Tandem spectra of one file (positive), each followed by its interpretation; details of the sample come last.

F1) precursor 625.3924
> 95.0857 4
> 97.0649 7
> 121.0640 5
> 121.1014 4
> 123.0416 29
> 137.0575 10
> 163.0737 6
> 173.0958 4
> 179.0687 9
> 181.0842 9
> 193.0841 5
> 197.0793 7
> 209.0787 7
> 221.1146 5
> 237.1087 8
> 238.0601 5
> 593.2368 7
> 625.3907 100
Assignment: Likely formula C32H58O10 ([M+Na]+, ion C32H58NaO10+). Another ion of the same compound would help confirm this. Confidence 0.92. Retention time: 624 s.

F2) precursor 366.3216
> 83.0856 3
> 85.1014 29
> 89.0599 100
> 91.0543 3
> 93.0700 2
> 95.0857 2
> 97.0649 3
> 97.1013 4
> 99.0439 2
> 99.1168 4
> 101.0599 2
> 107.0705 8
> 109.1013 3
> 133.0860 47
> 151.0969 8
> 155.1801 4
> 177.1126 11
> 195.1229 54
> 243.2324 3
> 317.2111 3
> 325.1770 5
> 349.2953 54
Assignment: Fragment formulas: 349.2953 C19H41O5+, 195.1229 C8H19O5+, 151.0969 C6H15O4+, 107.0705 C4H11O3+, 97.1013 C7H13+, 85.1014 C6H13+. Likely formula C19H40O5 ([M+NH4]+, ion C19H44NO5+). Likely class: Organooxygen compounds. Confidence 0.97. Retention time: 635 s.
Chance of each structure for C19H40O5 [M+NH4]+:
- 2-[2-[2-(2-undecoxyethoxy)ethoxy]ethoxy]ethanol, CCCCCCCCCCCOCCOCCOCCOCCO: 0.49
- something else: 0.51

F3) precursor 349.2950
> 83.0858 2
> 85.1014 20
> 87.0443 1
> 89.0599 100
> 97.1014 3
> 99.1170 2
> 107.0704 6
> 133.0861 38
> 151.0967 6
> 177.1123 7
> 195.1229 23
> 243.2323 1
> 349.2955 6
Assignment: Composition C19H41O5+; not identified further. Likely class: Organooxygen compounds. Confidence 1.00. Retention time: 640 s.

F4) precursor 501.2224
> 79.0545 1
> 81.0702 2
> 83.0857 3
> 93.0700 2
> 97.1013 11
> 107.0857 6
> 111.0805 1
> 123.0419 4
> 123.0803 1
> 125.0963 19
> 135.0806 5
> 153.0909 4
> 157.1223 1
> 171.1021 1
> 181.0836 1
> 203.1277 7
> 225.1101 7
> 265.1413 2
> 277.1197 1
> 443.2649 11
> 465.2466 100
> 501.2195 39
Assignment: Fragment formulas: 465.2466 C23H38NaO8+, 443.2649 C23H39O8+, 225.1101 C10H18NaO4+, 203.1277 C10H19O4+, 125.0963 C8H13O+, 97.1013 C7H13+. Likely formula C23H39ClO8 ([M+Na]+, ion C23H39ClNaO8+). Likely class: Carboxylic acids and derivatives. Confidence 0.96. Retention time: 640 s.
Chance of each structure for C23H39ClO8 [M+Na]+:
- COC(=O)CCCCCCCC(=O)OCC(CCl)OC(=O)CCCCCCCC(=O)OC (in silico): 0.13
- COC(=O)CCCCCCCC(=O)OCC(Cl)COC(=O)CCCCCCCC(=O)OC (in silico): 0.04
- something else: 0.83

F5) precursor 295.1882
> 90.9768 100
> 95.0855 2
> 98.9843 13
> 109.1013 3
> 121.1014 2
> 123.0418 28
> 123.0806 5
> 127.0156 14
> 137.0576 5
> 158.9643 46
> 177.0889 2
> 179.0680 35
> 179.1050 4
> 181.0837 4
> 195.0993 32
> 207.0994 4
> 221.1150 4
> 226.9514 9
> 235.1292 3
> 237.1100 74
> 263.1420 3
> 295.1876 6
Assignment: Unknown. Retention time: 644 s.

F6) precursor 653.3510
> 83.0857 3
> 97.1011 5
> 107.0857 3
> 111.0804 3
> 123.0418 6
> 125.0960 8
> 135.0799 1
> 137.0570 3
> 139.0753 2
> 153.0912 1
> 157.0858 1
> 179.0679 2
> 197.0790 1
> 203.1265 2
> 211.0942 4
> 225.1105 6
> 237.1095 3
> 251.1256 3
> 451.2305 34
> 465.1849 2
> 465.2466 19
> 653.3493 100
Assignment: Assigned ions: 465.2466 C23H38NaO8+, 451.2305 C22H36NaO8+, 125.0960 C8H13O+. Likely formula C32H54O12 ([M+Na]+, ion C32H54NaO12+). Confidence 0.93. Retention time: 648 s.

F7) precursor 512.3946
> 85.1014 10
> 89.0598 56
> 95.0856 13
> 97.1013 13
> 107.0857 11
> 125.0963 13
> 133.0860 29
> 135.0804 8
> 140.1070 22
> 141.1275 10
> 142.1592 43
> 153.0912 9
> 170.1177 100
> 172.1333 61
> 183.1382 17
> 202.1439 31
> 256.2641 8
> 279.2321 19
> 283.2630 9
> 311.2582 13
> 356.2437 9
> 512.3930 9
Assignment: Fragment formulas: 172.1333 C9H18NO2+, 170.1177 C9H16NO2+. Best ion formula, uncertain: C29H54NO6+. Confidence 0.75. Retention time: 651 s.

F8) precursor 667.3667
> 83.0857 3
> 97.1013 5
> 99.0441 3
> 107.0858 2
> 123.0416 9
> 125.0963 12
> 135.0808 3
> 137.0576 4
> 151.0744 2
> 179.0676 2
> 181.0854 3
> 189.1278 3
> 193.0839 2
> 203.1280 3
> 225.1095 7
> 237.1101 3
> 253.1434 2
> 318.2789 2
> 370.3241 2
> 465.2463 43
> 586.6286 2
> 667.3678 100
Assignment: Likely formula C33H56O12 ([M+Na]+, ion C33H56NaO12+). Confidence 0.90. Retention time: 654 s.
Chance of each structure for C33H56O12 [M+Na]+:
- COC(=O)CCCCCCCC(=O)OCC(COC(=O)CCCCCCCC(=O)OC)OC(=O)CCCCCCCC(=O)OC (in silico): 0.20
- something else: 0.80

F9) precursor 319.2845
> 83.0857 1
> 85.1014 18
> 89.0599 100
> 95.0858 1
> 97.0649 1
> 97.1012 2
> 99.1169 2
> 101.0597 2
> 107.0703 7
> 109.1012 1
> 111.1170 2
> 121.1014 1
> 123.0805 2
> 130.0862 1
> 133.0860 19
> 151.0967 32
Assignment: Fragments: 151.0967 C6H15O4+, 111.1170 C8H15+, 107.0703 C4H11O3+, 99.1169 C7H15+, 97.1012 C7H13+, 85.1014 C6H13+. Formula C18H38O4, ion [M+H]+. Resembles Triethylene Glycol Monododecyl Ether (C(CCCCCCCCCC)COCCOCCOCCO) but not peak for peak; possibly an isomer. The spectrum does not place double bonds or branches. Retention time: 656 s.

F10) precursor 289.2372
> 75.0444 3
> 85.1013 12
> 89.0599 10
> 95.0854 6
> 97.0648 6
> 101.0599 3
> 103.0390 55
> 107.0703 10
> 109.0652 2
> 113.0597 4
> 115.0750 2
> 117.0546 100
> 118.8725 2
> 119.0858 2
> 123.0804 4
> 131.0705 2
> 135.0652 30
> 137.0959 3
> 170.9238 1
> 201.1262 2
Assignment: Fragments: 117.0546 C5H9O3+, 103.0390 C4H7O3+. Likely formula C16H32O4 ([M+H]+, ion C16H33O4+). Confidence 0.95. Retention time: 664 s.

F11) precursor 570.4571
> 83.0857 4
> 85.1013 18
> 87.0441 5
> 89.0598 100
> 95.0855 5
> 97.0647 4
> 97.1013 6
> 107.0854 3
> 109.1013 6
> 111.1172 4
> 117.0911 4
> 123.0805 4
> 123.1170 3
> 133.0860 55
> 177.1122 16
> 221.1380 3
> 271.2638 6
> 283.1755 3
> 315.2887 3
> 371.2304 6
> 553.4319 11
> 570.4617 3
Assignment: Fragment formulas: 133.0860 C6H13O3+, 89.0598 C4H9O2+, 85.1013 C6H13+. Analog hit: Polidocanol | CCCCCCCCCCCCOCCOCCOCCOCCOCCOCCOCCOCCOCCO | [M+NH4]+ | delta -30.0106 | -CH2O. Formula C29H60O9, [M+NH4]+. The formula is firmer than the structure. Retention time: 665 s.

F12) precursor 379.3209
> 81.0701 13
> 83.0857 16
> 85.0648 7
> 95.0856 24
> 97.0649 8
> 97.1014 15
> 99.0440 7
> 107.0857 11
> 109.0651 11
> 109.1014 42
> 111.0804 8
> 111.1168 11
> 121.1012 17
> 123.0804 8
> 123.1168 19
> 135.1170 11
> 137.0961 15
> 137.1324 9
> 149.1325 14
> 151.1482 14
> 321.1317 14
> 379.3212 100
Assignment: Fragments: 109.1014 C8H13+, 95.0856 C7H11+. Composition C24H43O3+; not identified further. Confidence 0.95. Retention time: 667 s.

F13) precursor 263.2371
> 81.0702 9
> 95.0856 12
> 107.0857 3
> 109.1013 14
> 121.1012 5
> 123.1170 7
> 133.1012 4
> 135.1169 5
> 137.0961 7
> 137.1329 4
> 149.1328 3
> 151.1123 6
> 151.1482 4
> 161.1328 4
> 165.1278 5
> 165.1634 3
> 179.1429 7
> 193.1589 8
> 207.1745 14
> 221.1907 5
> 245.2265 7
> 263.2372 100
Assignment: Main product ions: 207.1745 C14H23O+, 193.1589 C13H21O+, 123.1170 C9H15+, 109.1013 C8H13+, 95.0856 C7H11+, 81.0702 C6H9+. Composition C18H31O+; not identified further. Confidence 1.00. Retention time: 677 s.

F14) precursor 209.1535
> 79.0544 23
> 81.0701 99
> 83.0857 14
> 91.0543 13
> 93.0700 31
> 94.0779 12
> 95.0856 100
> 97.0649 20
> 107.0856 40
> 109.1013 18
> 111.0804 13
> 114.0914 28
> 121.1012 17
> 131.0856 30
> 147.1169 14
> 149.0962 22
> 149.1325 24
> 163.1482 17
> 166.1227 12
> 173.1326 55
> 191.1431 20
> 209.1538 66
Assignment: Fragments: 173.1326 C13H17+, 107.0856 C8H11+, 95.0856 C7H11+, 81.0701 C6H9+. Composition C13H21O2+; not identified further. Confidence 1.00. Retention time: 680 s.

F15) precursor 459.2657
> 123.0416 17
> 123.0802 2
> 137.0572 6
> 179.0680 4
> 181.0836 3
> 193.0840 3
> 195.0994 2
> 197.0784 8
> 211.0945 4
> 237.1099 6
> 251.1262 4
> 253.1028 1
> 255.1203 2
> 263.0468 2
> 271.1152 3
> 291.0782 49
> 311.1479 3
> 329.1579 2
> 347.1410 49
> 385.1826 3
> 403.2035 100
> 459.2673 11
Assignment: No annotation. Retention time: 682 s.

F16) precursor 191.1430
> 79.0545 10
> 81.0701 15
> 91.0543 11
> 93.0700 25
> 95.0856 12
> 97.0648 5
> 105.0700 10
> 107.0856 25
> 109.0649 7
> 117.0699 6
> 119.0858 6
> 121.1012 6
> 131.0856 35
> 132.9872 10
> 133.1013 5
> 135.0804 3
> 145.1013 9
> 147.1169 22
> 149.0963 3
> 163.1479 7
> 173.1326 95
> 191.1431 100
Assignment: Peaks explained: 173.1326 C13H17+, 131.0856 C10H11+, 93.0700 C7H9+. Composition C13H19O+; not identified further. Confidence 1.00. Retention time: 684 s.

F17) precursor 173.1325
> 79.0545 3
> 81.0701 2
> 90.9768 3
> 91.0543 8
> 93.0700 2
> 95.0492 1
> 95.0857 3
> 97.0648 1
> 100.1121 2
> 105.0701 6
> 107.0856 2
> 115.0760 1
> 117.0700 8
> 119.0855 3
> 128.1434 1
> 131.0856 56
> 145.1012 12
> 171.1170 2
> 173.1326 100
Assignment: Assigned ions: 145.1012 C11H13+, 131.0856 C10H11+. Composition C13H17+; not identified further. Confidence 0.99. Retention time: 684 s.

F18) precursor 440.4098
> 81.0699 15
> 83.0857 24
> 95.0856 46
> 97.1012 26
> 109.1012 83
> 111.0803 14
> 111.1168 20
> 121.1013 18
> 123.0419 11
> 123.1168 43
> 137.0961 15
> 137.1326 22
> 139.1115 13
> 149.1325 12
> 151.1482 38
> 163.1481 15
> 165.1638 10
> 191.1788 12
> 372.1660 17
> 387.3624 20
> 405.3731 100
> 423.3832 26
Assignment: Assigned ions: 423.3832 C27H51O3+, 405.3731 C27H49O2+, 151.1482 C11H19+, 123.1168 C9H15+, 109.1012 C8H13+, 95.0856 C7H11+. Composition C27H54NO3+; not identified further. Confidence 0.98. Retention time: 692 s.

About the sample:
Source given for the study: environmental samples
Mass spectrometer: Q Exactive
Preparation in this study: Seawater filtered (0.2 um Sterivex), acidified to pH 2, extracted on PPL cartridges, eluted with methanol; analysed by UHPLC-Q Exactive orbitrap LC-MS/MS.
Extract: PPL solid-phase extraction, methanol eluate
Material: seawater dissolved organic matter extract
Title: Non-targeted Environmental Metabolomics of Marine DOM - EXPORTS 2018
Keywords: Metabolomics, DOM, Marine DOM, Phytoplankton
